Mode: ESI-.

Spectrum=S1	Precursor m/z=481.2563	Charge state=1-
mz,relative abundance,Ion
78.9578,17,O3P-
152.9950,26,C3H6O5P-
217.8488,28,
217.8750,69,
253.2171,100,C16H29O2-
255.2313,12,C16H31O2-
255.7428,8,
298.9398,8,
481.2572,49,C22H42O9P- precursor
-> Ion formula C22H42O9P-; adduct and structure open. Class: Glycerophospholipids. RT = 665 s Energy setting: 40.

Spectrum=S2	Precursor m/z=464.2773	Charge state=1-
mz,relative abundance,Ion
78.9578,10,O3P-
140.0106,3,
196.0371,6,C5H11NO5P-
267.2329,100,C17H31O2-
268.2357,3,
464.2777,37,C22H43NO7P- precursor
-> LPE 17:1, C22H44NO7P, [M-H]-; lysophosphatidylethanolamine by its class-specific fragments. RT = 666 s Energy setting: 40.

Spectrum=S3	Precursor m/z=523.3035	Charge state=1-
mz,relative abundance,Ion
78.9578,6,O3P-
112.9841,14,
114.9887,4,
152.9948,12,C3H6O5P-
218.0915,6,
218.1274,5,
248.9601,4,
250.9643,6,
295.2639,100,C19H35O2-
523.3040,40,C25H48O9P- precursor
-> Level 3: LPG 19:1 | C25H49O9P | [M-H]-. The chain is known only by its carbons and double bonds. RT = 666 s Energy setting: 40.

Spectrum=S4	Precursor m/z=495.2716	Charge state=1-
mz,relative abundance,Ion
78.9578,15,O3P-
86.9850,10,
112.9843,37,
152.9945,20,C3H6O5P-
154.9728,15,
218.7990,28,
222.9607,17,
227.0336,3,
267.2325,100,C17H31O2-
268.2368,4,
290.9481,26,
435.2509,4,C21H40O7P- (C2H4O2 lost)
495.2731,56,C23H44O9P- precursor
-> Fragments are those of a lysophosphatidylglycerol. Mass fits LPG 17:1, C23H45O9P, as [M-H]-. The chain is known only by its carbons and double bonds. RT = 667 s Energy setting: 40.

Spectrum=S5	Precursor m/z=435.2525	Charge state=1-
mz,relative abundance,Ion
78.9578,7,O3P-
110.9841,5,CH4O4P-
167.0104,6,C4H8O5P-
267.2331,100,C17H31O2-
435.2517,28,C21H40O7P- precursor
-> [M-H]- of LPA 18:1, C21H41O7P. RT = 670 s Energy setting: 40.

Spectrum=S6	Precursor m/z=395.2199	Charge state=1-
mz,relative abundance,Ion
78.9578,5,O3P-
99.9248,3,
102.9477,6,
110.9841,4,CH4O4P-
116.9272,5,
146.9376,6,
167.0104,5,C4H8O5P-
190.9278,6,
218.7595,4,
227.2013,100,C14H27O2-
228.2049,3,
395.2247,19,
-> Likely formula C18H37O7P ([M-H]-, ion C18H36O7P-). Class: Glycerophospholipids. RT = 670 s Energy setting: 40.
Possible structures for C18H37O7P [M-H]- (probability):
- CCCCCCCCCCCCCC(=O)OCC(O)COP(=O)(O)OC (in silico), p=0.14
- (2-methoxy-3-phosphonooxypropyl) tetradecanoate, CCCCCCCCCCCCCC(=O)OCC(COP(=O)(O)O)OC, p=0.05
- CCCCCCCCCCCCCC(=O)OC(CO)COP(=O)(O)OC (in silico), p=0.04
- none of these, p=0.77

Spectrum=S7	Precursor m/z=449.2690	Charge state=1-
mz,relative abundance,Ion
78.9578,11,O3P-
110.9840,7,CH4O4P-
167.0104,10,C4H8O5P-
281.2484,100,C18H33O2-
282.2516,4,
449.2669,35,C22H42O7P- precursor
-> Likely formula C22H43O7P ([M-H]-, ion C22H42O7P-). Class: Glycerophospholipids. RT = 671 s Energy setting: 40.
Possible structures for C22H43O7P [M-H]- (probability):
- CCCCCCCCC=CCCCCCCCC(=O)OCC(O)COP(=O)(O)OC, p=0.47
- CCCCCCCCC=CCCCCCCCC(=O)OC(CO)COP(=O)(O)OC, p=0.17
- (2-methoxy-3-phosphonooxypropyl) (Z)-octadec-9-enoate, CCCCCCCCC=CCCCCCCCC(=O)OCC(COP(=O)(O)O)OC, p=0.04
- none of these, p=0.32

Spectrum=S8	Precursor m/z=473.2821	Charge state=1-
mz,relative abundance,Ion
78.9577,1,O3P-
205.1591,20,C14H21O-
218.8459,2,
267.1154,1,C14H20O3P-
443.2357,1,C26H36O4P- (C2H6 lost)
457.2511,11,C27H38O4P- (CH4 lost)
458.2513,1,
473.2823,100,C28H42O4P- precursor
-> Likely formula C28H43O4P ([M-H]-, ion C28H42O4P-). RT = 672 s Energy setting: 40.
Possible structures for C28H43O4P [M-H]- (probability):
- bis(2,4-ditert-butylphenyl) hydrogen phosphate, CC(C)(C)c1ccc(OP(=O)(O)Oc2ccc(C(C)(C)C)cc2C(C)(C)C)c(C(C)(C)C)c1, p=0.44
- bis(3,5-ditert-butyl-4-hydroxyphenyl)phosphinic acid, CC(C)(C)c1cc(P(=O)(O)c2cc(C(C)(C)C)c(O)c(C(C)(C)C)c2)cc(C(C)(C)C)c1O, p=0.11
- bis(3,5-ditert-butylphenyl) hydrogen phosphate, CC(C)(C)c1cc(OP(=O)(O)Oc2cc(C(C)(C)C)cc(C(C)(C)C)c2)cc(C(C)(C)C)c1, p=0.04
- none of these, p=0.41

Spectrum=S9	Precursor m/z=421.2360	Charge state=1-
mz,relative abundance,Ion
78.9578,12,O3P-
110.9841,5,CH4O4P-
152.9948,11,C3H6O5P-
167.0105,5,C4H8O5P-
253.2172,100,C16H29O2-
254.2203,3,
421.2358,26,C20H38O7P- precursor
-> Likely formula C20H39O7P ([M-H]-, ion C20H38O7P-). Class: Glycerophospholipids. RT = 672 s Energy setting: 40.
Possible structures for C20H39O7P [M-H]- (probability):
- CCCCCCC=CCCCCCCCC(=O)OCC(O)COP(=O)(O)OC (in silico), p=0.17
- CCCCCCC=CCCCCCCCC(=O)OC(CO)COP(=O)(O)OC (in silico), p=0.04
- none of these, p=0.79

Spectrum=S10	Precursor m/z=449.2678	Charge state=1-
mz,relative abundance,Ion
78.9578,11,O3P-
110.9839,8,CH4O4P-
152.9952,4,
167.0104,9,C4H8O5P-
281.2484,100,C18H33O2-
282.2515,4,
449.2670,35,C22H42O7P- precursor
-> Likely formula C22H43O7P ([M-H]-, ion C22H42O7P-). Class: Glycerophospholipids. RT = 676 s Energy setting: 40.
Possible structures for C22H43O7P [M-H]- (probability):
- CCCCCCCCC=CCCCCCCCC(=O)OCC(O)COP(=O)(O)OC, p=0.52
- (2-methoxy-3-phosphonooxypropyl) (Z)-octadec-9-enoate, CCCCCCCCC=CCCCCCCCC(=O)OCC(COP(=O)(O)O)OC, p=0.07
- CCCCCCCCC=CCCCCCCCC(=O)OC(CO)COP(=O)(O)OC, p=0.05
- none of these, p=0.36

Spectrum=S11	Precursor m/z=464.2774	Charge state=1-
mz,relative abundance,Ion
78.9578,10,O3P-
140.0105,3,
196.0374,6,C5H11NO5P-
267.2328,100,C17H31O2-
464.2776,39,C22H43NO7P- precursor
-> LPE 17:1, C22H44NO7P, [M-H]-; lysophosphatidylethanolamine by its class-specific fragments. Double-bond position and branching are not determined. RT = 676 s Energy setting: 40.

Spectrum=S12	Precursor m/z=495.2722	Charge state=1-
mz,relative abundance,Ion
78.9578,10,O3P-
94.9874,3,
112.9843,23,
121.1196,4,
152.9947,17,C3H6O5P-
153.1895,3,
154.9733,8,C2H4O6P-
222.9614,8,
267.2329,100,C17H31O2-
290.9496,20,
495.2730,47,C23H44O9P- precursor
-> Ion formula C23H44O9P-; adduct and structure open. Class: Glycerophospholipids. RT = 677 s Energy setting: 40.

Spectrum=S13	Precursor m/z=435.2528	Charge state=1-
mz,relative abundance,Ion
78.9577,6,O3P-
110.9839,5,CH4O4P-
167.0103,6,C4H8O5P-
267.2329,100,C17H31O2-
268.2356,3,
435.2513,28,C21H40O7P- precursor
-> [M-H]- of LPA 18:1, C21H41O7P. RT = 680 s Energy setting: 40.

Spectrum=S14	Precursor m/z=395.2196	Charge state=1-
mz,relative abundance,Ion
78.9578,6,O3P-
102.9477,4,
110.9840,5,CH4O4P-
146.9374,7,
167.0104,5,C4H8O5P-
190.9281,3,
218.1618,5,
227.2011,100,C14H27O2-
395.2196,20,C18H36O7P- precursor
-> Likely formula C18H37O7P ([M-H]-, ion C18H36O7P-). RT = 681 s Energy setting: 40.
Possible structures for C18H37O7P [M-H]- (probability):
- CCCCCCCCCCCCCC(=O)OCC(O)COP(=O)(O)OC (in silico), p=0.14
- (2-methoxy-3-phosphonooxypropyl) tetradecanoate, CCCCCCCCCCCCCC(=O)OCC(COP(=O)(O)O)OC, p=0.05
- CCCCCCCCCCCCCC(=O)OC(CO)COP(=O)(O)OC (in silico), p=0.04
- none of these, p=0.77

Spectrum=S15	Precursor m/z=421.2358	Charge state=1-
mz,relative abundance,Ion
78.9578,12,O3P-
110.9839,5,CH4O4P-
148.9562,6,
152.9947,12,C3H6O5P-
167.0104,6,C4H8O5P-
253.2173,100,C16H29O2-
254.2206,3,
421.2361,28,C20H38O7P- precursor
-> Likely formula C20H39O7P ([M-H]-, ion C20H38O7P-). Class: Glycerophospholipids. RT = 683 s Energy setting: 40.
Possible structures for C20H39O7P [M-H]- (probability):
- CCCCCCC=CCCCCCCCC(=O)OCC(O)COP(=O)(O)OC (in silico), p=0.17
- CCCCCCC=CCCCCCCCC(=O)OC(CO)COP(=O)(O)OC (in silico), p=0.04
- none of these, p=0.79

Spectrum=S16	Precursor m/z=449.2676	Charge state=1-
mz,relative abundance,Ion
78.9578,28,O3P-
110.9839,8,CH4O4P-
152.9947,31,C3H6O5P-
167.0105,10,C4H8O5P-
281.2483,100,C18H33O2-
282.2512,3,
449.2670,44,C22H42O7P- precursor
-> Likely formula C22H43O7P ([M-H]-, ion C22H42O7P-). Class: Glycerophospholipids. RT = 686 s Energy setting: 40.
Possible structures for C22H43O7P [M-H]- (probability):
- CCCCCCCCC=CCCCCCCCC(=O)OCC(O)COP(=O)(O)OC, p=0.52
- (2-methoxy-3-phosphonooxypropyl) (Z)-octadec-9-enoate, CCCCCCCCC=CCCCCCCCC(=O)OCC(COP(=O)(O)O)OC, p=0.07
- CCCCCCCCC=CCCCCCCCC(=O)OC(CO)COP(=O)(O)OC, p=0.05
- none of these, p=0.36

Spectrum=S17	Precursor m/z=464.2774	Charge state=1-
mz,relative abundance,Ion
78.9578,9,O3P-
140.0104,3,
196.0371,6,C5H11NO5P-
267.2328,100,C17H31O2-
268.2362,3,
464.2776,36,C22H43NO7P- precursor
-> Level 3: LPE 17:1 | C22H44NO7P | [M-H]-. RT = 686 s Energy setting: 40.

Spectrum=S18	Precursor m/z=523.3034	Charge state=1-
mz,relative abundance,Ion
78.9578,7,O3P-
152.9948,13,C3H6O5P-
217.8265,7,
295.2639,100,C19H35O2-
523.3032,40,C25H48O9P- precursor
-> lysophosphatidylglycerol; LPG 19:1; C25H49O9P; [M-H]-. Double-bond position and branching are not determined. RT = 687 s Energy setting: 40.

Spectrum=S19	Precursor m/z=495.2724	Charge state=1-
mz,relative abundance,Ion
78.9576,15,O3P-
132.9804,5,
138.9275,6,
146.9603,8,
152.9950,22,C3H6O5P-
160.9749,7,
166.9231,5,
174.9551,17,
230.1110,4,
267.2325,100,C17H31O2-
276.9186,6,
290.9362,10,
296.8828,9,
495.2724,59,C23H44O9P- precursor
-> Ion formula C23H44O9P-; adduct and structure open. Class: Glycerophospholipids. RT = 688 s Energy setting: 40.

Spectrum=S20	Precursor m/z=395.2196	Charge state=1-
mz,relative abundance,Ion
78.9578,6,O3P-
102.9475,5,
110.9840,4,CH4O4P-
146.9382,4,
167.0104,4,C4H8O5P-
174.9551,5,
190.9274,4,
218.1615,5,
227.2012,100,C14H27O2-
395.2198,23,C18H36O7P- precursor
-> Likely formula C18H37O7P ([M-H]-, ion C18H36O7P-). Class: Glycerophospholipids. RT = 692 s Energy setting: 40.
Possible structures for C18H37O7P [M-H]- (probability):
- CCCCCCCCCCCCCC(=O)OCC(O)COP(=O)(O)OC (in silico), p=0.14
- (2-methoxy-3-phosphonooxypropyl) tetradecanoate, CCCCCCCCCCCCCC(=O)OCC(COP(=O)(O)O)OC, p=0.05
- CCCCCCCCCCCCCC(=O)OC(CO)COP(=O)(O)OC (in silico), p=0.04
- none of these, p=0.77

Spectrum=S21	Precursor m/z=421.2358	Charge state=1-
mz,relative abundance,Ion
78.9577,13,O3P-
110.9839,4,CH4O4P-
148.9559,4,
152.9946,12,C3H6O5P-
167.0102,6,C4H8O5P-
253.2170,100,C16H29O2-
421.2354,26,C20H38O7P- precursor
-> Likely formula C20H39O7P ([M-H]-, ion C20H38O7P-). Class: Glycerophospholipids. RT = 694 s Energy setting: 40.
Possible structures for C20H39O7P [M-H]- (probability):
- CCCCCCC=CCCCCCCCC(=O)OCC(O)COP(=O)(O)OC (in silico), p=0.17
- CCCCCCC=CCCCCCCCC(=O)OC(CO)COP(=O)(O)OC (in silico), p=0.04
- none of these, p=0.79

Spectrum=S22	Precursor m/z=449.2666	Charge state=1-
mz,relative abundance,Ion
78.9577,19,O3P-
110.9840,7,CH4O4P-
152.9948,17,C3H6O5P-
167.0103,9,C4H8O5P-
253.2166,6,C16H29O2-
281.2482,100,C18H33O2-
282.2512,4,
449.2672,41,C22H42O7P- precursor
-> Likely formula C22H43O7P ([M-H]-, ion C22H42O7P-). Class: Glycerophospholipids. RT = 695 s Energy setting: 40.
Possible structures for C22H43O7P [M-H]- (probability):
- CCCCCCCCC=CCCCCCCCC(=O)OCC(O)COP(=O)(O)OC, p=0.52
- (2-methoxy-3-phosphonooxypropyl) (Z)-octadec-9-enoate, CCCCCCCCC=CCCCCCCCC(=O)OCC(COP(=O)(O)O)OC, p=0.07
- CCCCCCCCC=CCCCCCCCC(=O)OC(CO)COP(=O)(O)OC, p=0.05
- none of these, p=0.36

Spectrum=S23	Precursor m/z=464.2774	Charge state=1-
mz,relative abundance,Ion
78.9578,10,O3P-
140.0104,3,
196.0373,6,C5H11NO5P-
267.2328,100,C17H31O2-
464.2777,35,C22H43NO7P- precursor
-> Fragments are those of a lysophosphatidylethanolamine. Mass fits LPE 17:1, C22H44NO7P, as [M-H]-. Double-bond position and branching are not determined. RT = 697 s Energy setting: 40.

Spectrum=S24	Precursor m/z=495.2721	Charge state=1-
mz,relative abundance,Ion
78.9579,17,O3P-
138.9281,11,
146.9599,11,
152.9944,24,C3H6O5P-
160.9751,8,
166.9237,21,
174.9552,21,
259.9356,6,
267.2325,100,C17H31O2-
278.1507,5,
290.9357,11,
296.8828,17,
426.8435,6,
495.2726,49,C23H44O9P- precursor
-> Ion formula C23H44O9P-; adduct and structure open. Class: Glycerophospholipids. RT = 699 s Energy setting: 40.

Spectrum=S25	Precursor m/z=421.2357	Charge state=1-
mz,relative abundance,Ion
78.9577,14,O3P-
110.9839,5,CH4O4P-
152.9947,13,C3H6O5P-
167.0105,5,C4H8O5P-
253.2171,100,C16H29O2-
421.2356,27,C20H38O7P- precursor
-> Ion formula C20H38O7P-; adduct and structure open. Class: Glycerophospholipids. RT = 704 s Energy setting: 40.

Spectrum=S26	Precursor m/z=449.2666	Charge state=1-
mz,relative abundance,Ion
78.9578,21,O3P-
110.9838,7,CH4O4P-
146.9598,6,
152.9945,19,C3H6O5P-
167.0105,7,C4H8O5P-
174.9545,5,
185.0207,4,
218.8196,11,
253.2169,14,C16H29O2-
281.2159,4,
281.2480,100,C18H33O2-
282.2511,5,
304.9142,4,
449.2670,33,C22H42O7P- precursor
-> Likely formula C22H43O7P ([M-H]-, ion C22H42O7P-). RT = 706 s Energy setting: 40.
Possible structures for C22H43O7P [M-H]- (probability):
- CCCCCCCCC=CCCCCCCCC(=O)OCC(O)COP(=O)(O)OC, p=0.52
- (2-methoxy-3-phosphonooxypropyl) (Z)-octadec-9-enoate, CCCCCCCCC=CCCCCCCCC(=O)OCC(COP(=O)(O)O)OC, p=0.07
- CCCCCCCCC=CCCCCCCCC(=O)OC(CO)COP(=O)(O)OC, p=0.05
- none of these, p=0.36

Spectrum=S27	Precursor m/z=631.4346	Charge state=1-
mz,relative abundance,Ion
78.9578,17,O3P-
110.9841,8,CH4O4P-
146.9598,19,
152.9949,11,C3H6O5P-
174.9549,26,
225.1861,7,C14H25O2-
227.2005,55,C14H27O2-
253.2169,100,C16H29O2-
267.2320,6,C17H31O2-
304.9141,9,
426.8385,8,
433.9282,6,
434.8731,7,
631.4344,20,C34H64O8P- precursor
-> [M-H]- of PA 14:0_17:1, C34H65O8P (rule-based lipid annotation). RT = 706 s Energy setting: 40.

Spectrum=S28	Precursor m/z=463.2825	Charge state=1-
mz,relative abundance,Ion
78.9577,5,O3P-
267.2327,10,C17H31O2-
295.2641,100,C19H35O2-
296.2671,3,
463.2830,17,C23H44O7P- precursor
-> Likely formula C23H45O7P ([M-H]-, ion C23H44O7P-). Class: Glycerophospholipids. RT = 708 s Energy setting: 40.

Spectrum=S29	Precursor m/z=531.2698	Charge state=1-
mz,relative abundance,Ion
78.9579,7,O3P-
110.9840,3,
174.9554,5,
185.0213,3,
217.8222,15,
227.2009,3,
267.2327,7,C17H31O2-
295.2639,100,C19H35O2-
463.2821,38,C23H44O7P- (CHNaO2 lost)
464.2831,3,
531.2679,6,C24H45NaO9P- precursor
-> Ion formula C24H45NaO9P-; adduct and structure open. Class: Glycerophospholipids. Another ion of the same compound would help confirm this. RT = 709 s Energy setting: 40.

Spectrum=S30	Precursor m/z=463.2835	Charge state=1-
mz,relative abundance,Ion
78.9578,3,
267.2326,4,
295.2641,100,C19H35O2-
296.2669,3,
463.2828,18,C23H44O7P- precursor
-> Likely formula C23H45O7P ([M-H]-, ion C23H44O7P-). Class: Glycerophospholipids. RT = 710 s Energy setting: 40.

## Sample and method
Species: Edwardsiella tarda
Mass spectrometer: Agilent 6470A
Treatment: control (no arginine)
Medium: M9 minimal medium
Material: Bacterial cells
Time: 5 h
Strain: ATCC 15947
Sample: sample source: Wild-type
Data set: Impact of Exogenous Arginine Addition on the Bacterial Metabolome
